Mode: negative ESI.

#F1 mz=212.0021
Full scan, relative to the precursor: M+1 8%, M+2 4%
77.040  6 "C6H5-"; 79.957  19; 80.965  7 "HO3S-"; 92.051  2
104.050  6 "C7H6N-"; 132.045  100 "C8H6NO- (SO3 lost)"; 133.048  8; 135.045  3
212.002  34 "C8H6NO4S- (precursor)"
What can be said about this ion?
[M-H]- of Indoxyl sulfate (C8H7NO4S); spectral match. O=S(=O)(O)Oc1c[nH]c2ccccc12 Stereochemistry is not determined. tR 2.3 min. Collision energy 15.

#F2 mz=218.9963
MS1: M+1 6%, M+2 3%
123.009  4; 124.017  100; 125.020  5; 139.040  26 "C7H7O3- (SO3 lost)"
218.995  3 "C7H7O6S- (precursor)"
What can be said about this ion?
C7H7O6S-; most likely C7H8O6S as [M-H]-. No structure assigned. Likely class: Organic sulfuric acids and derivatives. (p = 0.99). tR 2.4 min. Collision energy 15.
Candidates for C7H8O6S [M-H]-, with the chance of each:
  Methylpyrogallol sulfate 1, COc1cccc(O)c1OS(=O)(=O)O (0.09)
  Methylpyrogallol sulfate 2, COc1cccc(OS(=O)(=O)O)c1O (0.07)
  2-methylpyrogallol sulfate, COc1c(O)cccc1OS(=O)(=O)O (0.04)
  not listed (0.80)

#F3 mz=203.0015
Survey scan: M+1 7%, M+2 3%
87.008  6 "C3H3O3-"; 108.021  100; 109.024  5; 123.045  43 "C7H7O2- (SO3 lost)"
125.025  14 "C6H5O3- (CH2O2S lost)"; 175.026  8; 203.003  5 "C7H7O5S- (precursor)"
Best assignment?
C7H7O5S-; most likely C7H8O5S as [M-H]-. No structure assigned. Likely class: Organic sulfuric acids and derivatives. (p = 0.98). tR 2.4 min. Collision energy 15.
Candidates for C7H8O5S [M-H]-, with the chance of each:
  2-Methoxyphenol sulfate, COc1ccccc1OS(=O)(=O)O (0.12)
  3-Methoxyphenol sulfate, COc1cccc(OS(=O)(=O)O)c1 (0.03)
  not listed (0.85)

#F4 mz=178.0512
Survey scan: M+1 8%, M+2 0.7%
77.040  28 "C6H5-"; 105.035  3; 116.049  2; 132.046  33 "C8H6NO- (CH2O2 lost)"
133.051  3; 134.061  100 "C8H8NO- (CO2 lost)"; 135.065  13; 178.050  22 "C9H8NO3- (precursor)"
Annotation?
Composition C9H8NO3-; not identified further. (p = 1.00). tR 2.4 min. Collision energy 15.

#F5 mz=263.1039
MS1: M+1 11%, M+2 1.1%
74.026  3 "C2H4NO2- glycinate"; 82.031  3; 84.046  6 "C4H6NO-"; 101.073  6 "C4H9N2O-"
109.041  18 "C5H5N2O-"; 127.052  73 "C5H7N2O2-"; 128.036  20 "C5H6NO3-"; 145.063  100 "C5H9N2O3-"
146.066  11; 182.054  3
Best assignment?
Putatively Phenylacetylglutamine (C13H16N2O4, [M-H]-): NC(=O)CCC(NC(=O)Cc1ccccc1)C(=O)O No standard was run, so an isomer is possible. tR 2.4 min. Collision energy 15.

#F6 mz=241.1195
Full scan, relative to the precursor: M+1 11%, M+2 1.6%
67.025  9; 84.046  8 "C4H6NO-"; 96.963  5; 96.999  6
108.022  7; 109.042  42 "C5H5N2O-"; 117.034  5 "C8H5O-"; 119.052  14
122.037  5; 123.046  8 "C7H7O2-"; 127.052  60 "C5H7N2O2-"; 128.035  43 "C5H6NO3-"
133.030  6 "C8H5O2-"; 142.089  8; 142.107  5; 145.062  100 "C5H9N2O3- (C6H8O lost)"
150.029  5; 155.084  6 "C7H11N2O2- (C4H6O2 lost)"; 160.039  16; 161.025  95
161.058  6 "C5H9N2O4- (C6H8 lost)"; 161.065  6; 162.028  8; 162.056  24 "C9H8NO2- (C2H9NO2 lost)"
162.060  11; 163.031  6; 163.063  7; 164.069  8
165.056  26 "C9H9O3- (C2H8N2O lost)"; 165.092  5 "C10H13O2- (CH4N2O2 lost)"; 196.229  6; 197.118  12
198.032  5; 198.071  5; 199.025  6; 200.112  7
Annotation?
C11H17N2O4-; most likely C11H18N2O4 as [M-H]-. No structure assigned. (p = 0.92). tR 2.5 min. Collision energy 15.
Candidates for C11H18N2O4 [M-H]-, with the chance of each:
  CCC=CCC(=O)NC(CCC(N)=O)C(=O)O (in silico) (0.12)
  not listed (0.88)

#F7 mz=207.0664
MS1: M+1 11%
50.038  23; 104.051  17; 118.069  22; 131.034  12 "C5H7O4- (C6H4 lost)"
135.046  64 "C8H7O2- (C3H4O2 lost)"; 136.079  11; 137.022  19; 137.059  13
141.018  20; 146.035  15; 161.060  17 "C10H9O2- (CH2O2 lost)"; 163.077  100 "C10H11O2- (CO2 lost)"
164.077  24; 165.056  61 "C9H9O3- (C2H2O lost)"; 179.070  13; 190.052  36
191.053  19; 194.046  12
Identity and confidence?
Composition C11H11O4-; not identified further. May be an in-source fragment. (p = 0.94). tR 2.5 min. Collision energy 15.

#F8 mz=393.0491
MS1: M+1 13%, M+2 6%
85.030  3; 113.024  6 "C5H5O3-"; 122.037  12; 137.061  100 "C8H9O2-"
138.064  9; 217.018  83 "C8H9O5S-"; 218.021  8; 219.014  4
313.093  15 "C14H17O8- (SO3 lost)"; 314.096  2; 393.049  2 "C14H17O11S- (precursor)"
What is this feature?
C14H17O11S-; most likely C14H18O11S as [M-H]-. No structure assigned. (p = 0.99). tR 2.6 min. Collision energy 15.

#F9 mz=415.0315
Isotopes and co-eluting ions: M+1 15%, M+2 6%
79.957  4; 85.031  7 "C4H5O2-"; 96.962  3; 101.026  2
113.025  7 "C5H5O3-"; 115.003  2; 122.038  3; 137.061  26 "C8H9O2-"
138.063  4; 159.031  12 "C6H7O5-"; 159.041  4; 163.040  3
179.072  3; 202.056  2; 203.112  3; 212.004  2
217.018  21 "C8H9O5S-"; 238.999  18; 240.999  2; 275.054  2
278.070  2; 307.265  4; 318.071  5; 335.074  100 "C14H16NaO8- (SO3 lost)"
336.077  12; 415.030  38 "C14H16NaO11S- (precursor)"
What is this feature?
C14H16NaO11S-; most likely C14H18O11S as [M+Na-2H]-. No structure assigned. Likely class: Organooxygen compounds. This ion alone may not settle the call. (p = 0.92). tR 2.6 min. Collision energy 15.

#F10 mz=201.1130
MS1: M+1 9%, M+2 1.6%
74.981  5; 94.979  11; 105.035  20 "C7H5O- (C3H12O3 lost)"; 113.060  12 "C6H9O2- (C4H8O2 lost)"
115.028  8; 116.048  12; 122.040  12; 122.063  7
123.046  100 "C7H7O2- (C3H10O2 lost)"; 124.045  4; 124.050  18; 135.044  16 "C8H7O2- (C2H10O2 lost)"
137.097  10 "C9H13O- (CH2O2 + H2O lost)"; 139.114  12; 155.108  11 "C9H15O2- (CH2O2 lost)"; 162.055  10
188.101  20
What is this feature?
Composition C10H17O4-; not identified further. (p = 0.97). tR 2.7 min. Collision energy 15.

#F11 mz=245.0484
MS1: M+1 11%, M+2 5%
79.958  2; 122.037  3; 134.037  5; 137.025  4 "C7H5O3-"
148.053  2; 149.060  11 "C9H9O2- (CH4O3S lost)"; 150.068  8; 164.084  32
165.092  100 "C10H13O2- (SO3 lost)"; 166.096  13; 245.049  16 "C10H13O5S- (precursor)"
Which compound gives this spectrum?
C10H13O5S-; most likely C10H14O5S as [M-H]-. No structure assigned. (p = 0.98). tR 2.7 min. Collision energy 15.

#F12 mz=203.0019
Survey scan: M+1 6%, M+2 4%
108.021  3; 122.038  12; 123.045  100 "C7H7O2- (SO3 lost)"; 124.049  5
203.002  3 "C7H7O5S- (precursor)"
What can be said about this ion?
C7H7O5S-; most likely C7H8O5S as [M-H]-. No structure assigned. (p = 0.97). tR 2.8 min. Collision energy 15.
Candidates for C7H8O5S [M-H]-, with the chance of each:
  2-Methoxyphenol sulfate, COc1ccccc1OS(=O)(=O)O (0.26)
  3-Methoxyphenol sulfate, COc1cccc(OS(=O)(=O)O)c1 (0.07)
  not listed (0.67)

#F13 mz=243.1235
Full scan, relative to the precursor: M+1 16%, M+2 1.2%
122.037  14; 123.045  10 "C7H7O2-"; 124.050  3; 147.082  5 "C10H11O- (C2H8O4 lost)"
150.033  5; 163.114  3; 165.056  100 "C9H9O3- (C3H10O2 lost)"; 165.091  8 "C10H13O2- (C2H6O3 lost)"
166.057  4; 181.123  8 "C11H17O2- (CH2O3 lost)"; 181.128  3; 187.008  2
199.132  5 "C11H19O3- (CO2 lost)"; 199.138  2; 225.113  2
Identity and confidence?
Best ion formula, uncertain: C12H19O5-. (p = 0.63). tR 2.8 min. Collision energy 15.

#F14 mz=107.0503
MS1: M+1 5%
68.097  5; 77.041  6 "C6H5- (CH2O lost)"; 79.054  6; 92.028  7
107.050  100 "C7H7O- (precursor)"
What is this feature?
Composition C7H7O-; not identified further. (p = 1.00). tR 2.9 min. Collision energy 15.

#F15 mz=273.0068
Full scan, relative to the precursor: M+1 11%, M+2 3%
121.029  7 "C7H5O2-"; 122.036  3; 123.046  5 "C7H7O2-"; 149.024  6 "C8H5O3-"
193.050  100 "C10H9O4- (SO3 lost)"; 194.054  13
What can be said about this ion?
C10H9O7S-; most likely C10H10O7S as [M-H]-. No structure assigned. (p = 0.99). tR 3.0 min. Collision energy 15.

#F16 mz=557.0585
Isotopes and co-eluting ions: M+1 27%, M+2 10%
85.029  3; 89.026  2; 113.024  7 "C5H5O3-"; 125.025  2
145.062  6; 149.061  3; 151.003  3; 164.012  6
174.032  4; 175.026  6 "C6H7O6-"; 199.042  5 "C12H7O3-"; 201.019  2
217.048  3; 229.015  8; 242.058  3; 254.981  5
255.134  3; 258.052  3; 268.038  3; 283.058  2
286.048  15; 287.051  2; 301.071  100; 302.075  25
303.077  4; 381.027  66; 382.030  12; 383.032  3
477.103  17 "C22H21O12- (SO3 lost)"; 478.107  5; 557.050  3; 557.062  9 "C22H21O15S- (precursor)"
Annotation?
C22H21O15S-; most likely C22H22O15S as [M-H]-. No structure assigned. (p = 0.90). tR 3.1 min. Collision energy 15.

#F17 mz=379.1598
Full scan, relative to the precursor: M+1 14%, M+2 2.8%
59.014  3 "C2H3O2-"; 71.014  2 "C3H3O2-"; 75.008  2 "C2H3O3-"; 85.029  8 "C4H5O2-"
87.009  2 "C3H3O3-"; 89.026  1; 95.015  1 "C5H3O2-"; 95.122  1
101.025  1 "C4H5O3-"; 113.025  10 "C5H5O3-"; 113.098  2 "C7H13O-"; 115.004  1 "C4H3O4-"
116.009  1; 131.035  1 "C5H7O4-"; 135.043  1; 141.127  2 "C9H17O-"
153.130  1 "C10H17O-"; 167.107  2 "C10H15O2-"; 175.025  2 "C6H7O6-"; 181.121  1
184.097  1; 185.118  25 "C10H17O3-"; 186.121  5; 193.035  4 "C6H9O7-"
203.129  21 "C10H19O4-"; 204.124  1; 204.133  2; 261.133  1 "C12H21O6-"
286.111  2; 299.096  1; 301.069  2; 333.063  3
334.060  1; 361.149  6 "C16H25O9- (H2O lost)"; 362.153  1; 379.160  100 "C16H27O10- (precursor)"
Which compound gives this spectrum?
C16H27O10-; most likely C16H28O10 as [M-H]-. No structure assigned. (p = 0.92). tR 3.1 min. Collision energy 15.

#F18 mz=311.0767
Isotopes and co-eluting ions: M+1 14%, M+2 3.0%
85.029  3; 97.031  3; 99.010  5 "C4H3O3-"; 107.051  4
113.025  6 "C5H5O3-"; 134.038  10; 135.045  100 "C8H7O2-"; 136.049  12
193.083  2; 231.064  2
Annotation?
C14H15O8-; most likely C14H16O8 as [M-H]-. No structure assigned. Likely class: Organooxygen compounds. (p = 0.98). tR 3.2 min. Collision energy 15.
Candidates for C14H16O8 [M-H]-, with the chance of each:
  C=Cc1ccc(OC2OC(C(=O)O)C(O)C(O)C2O)c(O)c1 (0.23)
  C=Cc1ccc(O)c(OC2OC(C(=O)O)C(O)C(O)C2O)c1 (in silico) (0.03)
  not listed (0.74)

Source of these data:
Mass spectrometer: Waters SYNAPT G2-S
